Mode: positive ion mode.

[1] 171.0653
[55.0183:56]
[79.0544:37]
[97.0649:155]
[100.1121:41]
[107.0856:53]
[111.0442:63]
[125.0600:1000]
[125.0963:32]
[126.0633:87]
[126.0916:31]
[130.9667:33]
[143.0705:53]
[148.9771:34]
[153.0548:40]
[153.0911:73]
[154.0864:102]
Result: Peaks explained: 153.0548 C8H9O3+, 143.0705 C7H11O3+, 125.0600 C7H9O2+, 111.0442 C6H7O2+, 97.0649 C6H9O+, 55.0183 C3H3O+. Likely formula C8H10O4 ([M+H]+, ion C8H11O4+). Eluted at 1.2 min.

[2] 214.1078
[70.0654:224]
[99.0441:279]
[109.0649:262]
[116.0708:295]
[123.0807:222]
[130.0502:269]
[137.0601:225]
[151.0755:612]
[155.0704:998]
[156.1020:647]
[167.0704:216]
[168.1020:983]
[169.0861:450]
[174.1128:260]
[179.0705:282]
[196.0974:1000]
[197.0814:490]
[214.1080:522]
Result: Composition C10H16NO4+; not identified further. Eluted at 1.2 min.

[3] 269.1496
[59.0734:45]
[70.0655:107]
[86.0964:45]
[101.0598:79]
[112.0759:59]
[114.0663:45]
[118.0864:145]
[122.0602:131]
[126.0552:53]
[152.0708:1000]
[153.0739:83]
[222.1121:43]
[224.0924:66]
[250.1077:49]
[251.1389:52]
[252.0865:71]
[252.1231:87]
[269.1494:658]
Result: Likely formula C13H20N2O4 ([M+H]+, ion C13H21N2O4+). Eluted at 1.3 min.

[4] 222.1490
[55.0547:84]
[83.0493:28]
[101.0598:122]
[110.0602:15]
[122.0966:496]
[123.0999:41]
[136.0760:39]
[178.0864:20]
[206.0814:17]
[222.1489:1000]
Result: Fragment formulas: 136.0760 C8H10NO+, 122.0966 C8H12N+, 101.0598 C5H9O2+, 55.0547 C4H7+. Composition C13H20NO2+; not identified further. Eluted at 1.3 min.

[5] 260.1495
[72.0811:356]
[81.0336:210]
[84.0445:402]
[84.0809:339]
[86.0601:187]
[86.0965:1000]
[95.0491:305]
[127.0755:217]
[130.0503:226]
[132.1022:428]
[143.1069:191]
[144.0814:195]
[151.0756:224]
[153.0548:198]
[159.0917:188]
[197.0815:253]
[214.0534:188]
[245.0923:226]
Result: Likely formula C12H21NO5 ([M+H]+, ion C12H22NO5+). Class: Carboxylic acids and derivatives. Eluted at 1.3 min.

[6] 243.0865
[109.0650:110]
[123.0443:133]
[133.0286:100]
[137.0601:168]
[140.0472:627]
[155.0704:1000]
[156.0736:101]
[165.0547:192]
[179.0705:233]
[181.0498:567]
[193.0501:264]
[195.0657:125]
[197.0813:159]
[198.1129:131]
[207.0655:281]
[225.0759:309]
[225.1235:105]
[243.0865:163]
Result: Likely formula C11H14O6 ([M+H]+, ion C11H15O6+). Class: Organooxygen compounds. Eluted at 1.3 min.
Candidates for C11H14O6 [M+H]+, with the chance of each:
  2,3-dihydroxy-1-(4-hydroxy-3,5-dimethoxyphenyl)propan-1-one, COc1cc(C(=O)C(O)CO)cc(OC)c1O: 0.48
  methyl 2-hydroxy-2-(4-hydroxy-3,5-dimethoxyphenyl)acetate, COC(=O)C(O)c1cc(OC)c(O)c(OC)c1: 0.04
  not listed: 0.48

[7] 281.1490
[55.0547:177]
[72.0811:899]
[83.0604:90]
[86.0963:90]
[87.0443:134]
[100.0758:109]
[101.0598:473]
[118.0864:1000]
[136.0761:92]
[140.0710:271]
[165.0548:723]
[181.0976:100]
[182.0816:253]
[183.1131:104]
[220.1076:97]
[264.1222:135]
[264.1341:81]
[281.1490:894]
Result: Likely formula C14H20N2O4 ([M+H]+, ion C14H21N2O4+). Class: Carboxylic acids and derivatives. Eluted at 1.3 min.
Candidates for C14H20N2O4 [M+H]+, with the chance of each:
  Val-Tyr, CC(C)C(N)C(=O)NC(Cc1ccc(O)cc1)C(=O)O: 0.10
  not listed: 0.90

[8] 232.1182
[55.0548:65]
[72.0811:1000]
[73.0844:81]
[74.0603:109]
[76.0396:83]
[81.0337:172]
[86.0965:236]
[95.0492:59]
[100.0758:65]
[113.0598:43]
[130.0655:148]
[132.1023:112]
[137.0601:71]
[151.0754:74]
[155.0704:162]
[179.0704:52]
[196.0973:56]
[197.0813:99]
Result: Main product ions: 155.0704 C8H11O3+, 132.1023 C6H14NO2+, 130.0655 C9H8N+, 86.0965 C5H12N+, 81.0337 C5H5O+, 72.0811 C4H10N+. Composition C10H18NO5+; not identified further. Class: Carboxylic acids and derivatives. Eluted at 1.3 min.

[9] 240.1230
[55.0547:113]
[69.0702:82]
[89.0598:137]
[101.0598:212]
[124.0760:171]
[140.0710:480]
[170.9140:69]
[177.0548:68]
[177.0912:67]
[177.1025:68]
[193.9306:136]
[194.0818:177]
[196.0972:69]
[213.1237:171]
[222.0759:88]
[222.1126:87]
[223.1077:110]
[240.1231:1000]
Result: Composition C12H18NO4+; not identified further. Eluted at 1.4 min.

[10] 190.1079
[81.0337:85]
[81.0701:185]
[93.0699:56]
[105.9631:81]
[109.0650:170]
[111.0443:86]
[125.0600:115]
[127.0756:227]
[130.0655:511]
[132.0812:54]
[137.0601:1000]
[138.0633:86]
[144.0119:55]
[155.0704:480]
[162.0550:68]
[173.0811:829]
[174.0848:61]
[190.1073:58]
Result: Likely formula C8H12O4 ([M+NH4]+, ion C8H16NO4+). Eluted at 1.4 min.

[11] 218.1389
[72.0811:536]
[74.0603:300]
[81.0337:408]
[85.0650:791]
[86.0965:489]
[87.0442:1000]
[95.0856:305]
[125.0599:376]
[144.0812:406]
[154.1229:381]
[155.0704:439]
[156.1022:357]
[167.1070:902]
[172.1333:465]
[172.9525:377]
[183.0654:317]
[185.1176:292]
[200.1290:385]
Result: Composition C10H20NO4+; not identified further. Eluted at 1.4 min.

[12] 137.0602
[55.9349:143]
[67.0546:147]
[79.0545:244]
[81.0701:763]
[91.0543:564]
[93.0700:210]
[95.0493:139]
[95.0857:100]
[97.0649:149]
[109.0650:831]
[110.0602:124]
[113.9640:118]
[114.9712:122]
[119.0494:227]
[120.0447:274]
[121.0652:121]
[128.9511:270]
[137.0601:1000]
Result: Main product ions: 109.0650 C7H9O+, 81.0701 C6H9+. Composition C8H9O2+; not identified further. Eluted at 1.4 min.

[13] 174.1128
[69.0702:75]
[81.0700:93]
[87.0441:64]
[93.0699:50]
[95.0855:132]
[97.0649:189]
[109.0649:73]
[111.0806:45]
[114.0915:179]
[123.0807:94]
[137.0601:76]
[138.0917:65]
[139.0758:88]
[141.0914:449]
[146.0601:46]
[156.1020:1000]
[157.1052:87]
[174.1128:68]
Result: Composition C8H16NO3+; not identified further. Eluted at 1.4 min.

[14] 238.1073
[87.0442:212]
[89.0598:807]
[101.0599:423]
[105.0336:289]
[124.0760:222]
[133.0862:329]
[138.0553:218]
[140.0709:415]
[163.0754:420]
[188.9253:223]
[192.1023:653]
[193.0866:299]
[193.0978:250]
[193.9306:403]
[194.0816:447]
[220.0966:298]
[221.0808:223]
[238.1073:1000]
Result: Likely formula C12H15NO4 ([M+H]+, ion C12H16NO4+). Eluted at 1.4 min.
Candidates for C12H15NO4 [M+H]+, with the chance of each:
  COc1cc2c(cc1OC)CC(C(=O)O)NC2: 0.05
  CC(C(=O)O)N1C(=O)C2C3CCC(C3)C2C1=O: 0.05
  2-(2-hydroxyethyl)-4,7-dimethyl-4,7-epoxyisoindole-1,3-diol, CC12C=CC(C)(O1)c1c2c(O)n(CCO)c1O: 0.03
  Salsoline-1-carboxylate, COc1cc2c(cc1O)CCNC2(C)C(=O)O: 0.03
  not listed: 0.84

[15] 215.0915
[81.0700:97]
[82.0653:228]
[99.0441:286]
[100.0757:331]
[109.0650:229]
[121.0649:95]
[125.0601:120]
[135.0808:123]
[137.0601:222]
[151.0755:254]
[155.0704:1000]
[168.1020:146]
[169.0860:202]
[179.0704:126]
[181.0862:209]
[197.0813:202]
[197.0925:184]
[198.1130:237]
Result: Fragments: 155.0704 C8H11O3+, 151.0755 C9H11O2+, 109.0650 C7H9O+, 99.0441 C5H7O2+. Likely formula C10H14O5 ([M+H]+, ion C10H15O5+). Eluted at 1.5 min.

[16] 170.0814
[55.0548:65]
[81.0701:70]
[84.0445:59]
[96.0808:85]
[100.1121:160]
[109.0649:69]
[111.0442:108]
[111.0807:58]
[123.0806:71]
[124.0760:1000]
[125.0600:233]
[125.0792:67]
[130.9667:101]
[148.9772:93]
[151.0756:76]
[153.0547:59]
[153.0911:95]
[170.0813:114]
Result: Composition C8H12NO3+; not identified further. Eluted at 1.5 min.

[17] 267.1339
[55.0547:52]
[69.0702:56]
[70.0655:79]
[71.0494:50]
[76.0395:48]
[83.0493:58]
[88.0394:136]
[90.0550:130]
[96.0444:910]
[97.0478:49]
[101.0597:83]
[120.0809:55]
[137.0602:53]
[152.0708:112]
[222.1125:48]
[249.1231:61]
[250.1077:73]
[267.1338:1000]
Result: Fragments: 152.0708 C8H10NO2+, 96.0444 C5H6NO+, 90.0550 C3H8NO2+, 88.0394 C3H6NO2+. Composition C13H19N2O4+; not identified further. Class: Carboxylic acids and derivatives. Eluted at 1.5 min.

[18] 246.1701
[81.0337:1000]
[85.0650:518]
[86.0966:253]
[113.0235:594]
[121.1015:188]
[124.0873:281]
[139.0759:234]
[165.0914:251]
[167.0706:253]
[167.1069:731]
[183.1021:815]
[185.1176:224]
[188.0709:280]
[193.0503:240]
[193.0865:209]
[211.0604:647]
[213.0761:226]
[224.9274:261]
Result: Composition C12H24NO4+; not identified further. Eluted at 1.5 min.

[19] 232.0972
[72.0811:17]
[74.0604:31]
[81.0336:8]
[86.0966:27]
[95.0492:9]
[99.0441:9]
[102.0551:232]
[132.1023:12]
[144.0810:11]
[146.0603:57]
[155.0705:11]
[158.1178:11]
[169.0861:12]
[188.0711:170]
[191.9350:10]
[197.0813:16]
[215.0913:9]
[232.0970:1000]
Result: Composition C13H14NO3+; not identified further. Eluted at 1.5 min.

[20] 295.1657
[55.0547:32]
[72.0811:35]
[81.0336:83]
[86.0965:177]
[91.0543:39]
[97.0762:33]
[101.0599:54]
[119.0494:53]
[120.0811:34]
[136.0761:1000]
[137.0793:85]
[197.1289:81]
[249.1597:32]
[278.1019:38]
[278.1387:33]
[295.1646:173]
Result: Diagnostic: 136.0761 tyrosine immonium, 120.0811 phenylalanine immonium, 91.0543 benzyl/tropylium. Tentative: H-Tyr-Leu-OH (C15H22N2O4, [M+H]+), c1(CC(N)C(=O)NC(CC(C)C)C(=O)O)ccc(O)cc1, or a close isomer. Ambiguous: H-Tyr-Ile-OH (CCC(C)C(NC(=O)C(N)Cc1ccc(O)cc1)C(=O)O) fits too. Belongs to Carboxylic acids and derivatives. Eluted at 1.6 min.

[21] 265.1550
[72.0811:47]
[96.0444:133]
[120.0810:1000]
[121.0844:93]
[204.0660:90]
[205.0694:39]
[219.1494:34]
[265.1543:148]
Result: Level 3: C14H20N2O3 | [M+H]+ | Phenylalanylvaline or isomer | CC(C)C(NC(=O)C(N)Cc1ccccc1)C(=O)O. Class: Organic acids and derivatives / Carboxylic acids and derivatives. Eluted at 1.6 min.

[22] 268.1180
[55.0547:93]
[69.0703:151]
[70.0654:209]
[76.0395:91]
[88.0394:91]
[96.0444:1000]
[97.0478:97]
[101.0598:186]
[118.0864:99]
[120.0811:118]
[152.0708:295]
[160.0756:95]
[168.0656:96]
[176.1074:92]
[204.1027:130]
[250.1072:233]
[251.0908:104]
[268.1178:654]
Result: Peaks explained: 250.1072 C13H16NO4+, 152.0708 C8H10NO2+, 96.0444 C5H6NO+. Composition C13H18NO5+; not identified further. Eluted at 1.6 min.

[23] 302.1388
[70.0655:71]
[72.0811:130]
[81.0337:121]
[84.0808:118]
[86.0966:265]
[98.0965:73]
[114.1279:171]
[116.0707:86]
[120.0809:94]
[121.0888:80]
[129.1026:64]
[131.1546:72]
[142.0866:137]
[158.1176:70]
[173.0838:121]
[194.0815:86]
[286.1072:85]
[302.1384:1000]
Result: Ion formula probably C17H20NO4+. Eluted at 1.6 min.

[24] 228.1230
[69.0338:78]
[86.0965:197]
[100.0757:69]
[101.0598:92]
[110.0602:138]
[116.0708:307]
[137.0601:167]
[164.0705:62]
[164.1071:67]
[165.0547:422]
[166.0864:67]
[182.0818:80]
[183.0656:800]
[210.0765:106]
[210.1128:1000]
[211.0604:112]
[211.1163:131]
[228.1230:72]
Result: Fragment formulas: 210.1128 C11H16NO3+, 183.0656 C9H11O4+, 165.0547 C9H9O3+, 116.0708 C5H10NO2+. Composition C11H18NO4+; not identified further. Eluted at 1.6 min.

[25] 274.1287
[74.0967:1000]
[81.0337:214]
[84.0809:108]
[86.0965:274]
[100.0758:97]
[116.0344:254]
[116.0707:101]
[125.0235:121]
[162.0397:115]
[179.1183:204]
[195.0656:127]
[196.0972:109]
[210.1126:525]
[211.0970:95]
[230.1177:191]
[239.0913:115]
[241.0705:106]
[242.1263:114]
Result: Fragments: 210.1126 C11H16NO3+, 195.0656 C10H11O4+, 116.0344 C4H6NO3+, 86.0965 C5H12N+, 81.0337 C5H5O+, 74.0967 C4H12N+. Likely formula C12H19NO6 ([M+H]+, ion C12H20NO6+). Eluted at 1.6 min.
Candidates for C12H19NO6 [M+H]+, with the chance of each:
  CC1CCOC2CC(CC(N)C(=O)O)(C(=O)O)OC12: 0.07
  CCCCCCC(=O)C(=O)NC(CC(=O)O)C(=O)O (in silico): 0.07
  not listed: 0.86

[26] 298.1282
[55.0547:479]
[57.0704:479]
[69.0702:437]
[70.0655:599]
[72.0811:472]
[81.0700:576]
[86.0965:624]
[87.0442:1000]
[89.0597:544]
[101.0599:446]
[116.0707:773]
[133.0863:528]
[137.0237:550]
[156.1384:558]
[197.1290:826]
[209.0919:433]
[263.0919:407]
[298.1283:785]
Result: Composition C14H20NO6+; not identified further. Eluted at 1.6 min.

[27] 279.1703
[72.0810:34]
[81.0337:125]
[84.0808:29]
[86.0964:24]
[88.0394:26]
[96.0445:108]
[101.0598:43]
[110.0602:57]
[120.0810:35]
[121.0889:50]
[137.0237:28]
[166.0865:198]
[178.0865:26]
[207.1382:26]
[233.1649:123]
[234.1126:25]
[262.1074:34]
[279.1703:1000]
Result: Composition C15H23N2O3+; not identified further. Class: Carboxylic acids and derivatives. Eluted at 1.6 min.

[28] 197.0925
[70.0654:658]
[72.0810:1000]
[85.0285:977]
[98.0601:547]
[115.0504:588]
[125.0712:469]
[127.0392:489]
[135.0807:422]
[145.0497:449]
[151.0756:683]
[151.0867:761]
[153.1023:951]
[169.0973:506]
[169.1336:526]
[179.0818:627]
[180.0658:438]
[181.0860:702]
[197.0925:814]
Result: Level 4: C9H13N2O3+. Eluted at 1.7 min.

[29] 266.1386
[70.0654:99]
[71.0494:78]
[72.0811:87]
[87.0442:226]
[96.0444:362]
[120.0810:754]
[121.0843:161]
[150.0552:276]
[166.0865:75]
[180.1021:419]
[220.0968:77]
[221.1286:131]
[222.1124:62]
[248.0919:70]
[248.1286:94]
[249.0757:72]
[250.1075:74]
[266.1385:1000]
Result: Fragments: 180.1021 C10H14NO2+, 150.0552 C8H8NO2+, 120.0810 C8H10N+, 96.0444 C5H6NO+, 87.0442 C4H7O2+, 70.0654 C4H8N+. Composition C14H20NO4+; not identified further. Class: Carboxylic acids and derivatives. Eluted at 1.8 min.

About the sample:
Organism or sample type: Homo sapiens
Instrument: Q Exactive
Study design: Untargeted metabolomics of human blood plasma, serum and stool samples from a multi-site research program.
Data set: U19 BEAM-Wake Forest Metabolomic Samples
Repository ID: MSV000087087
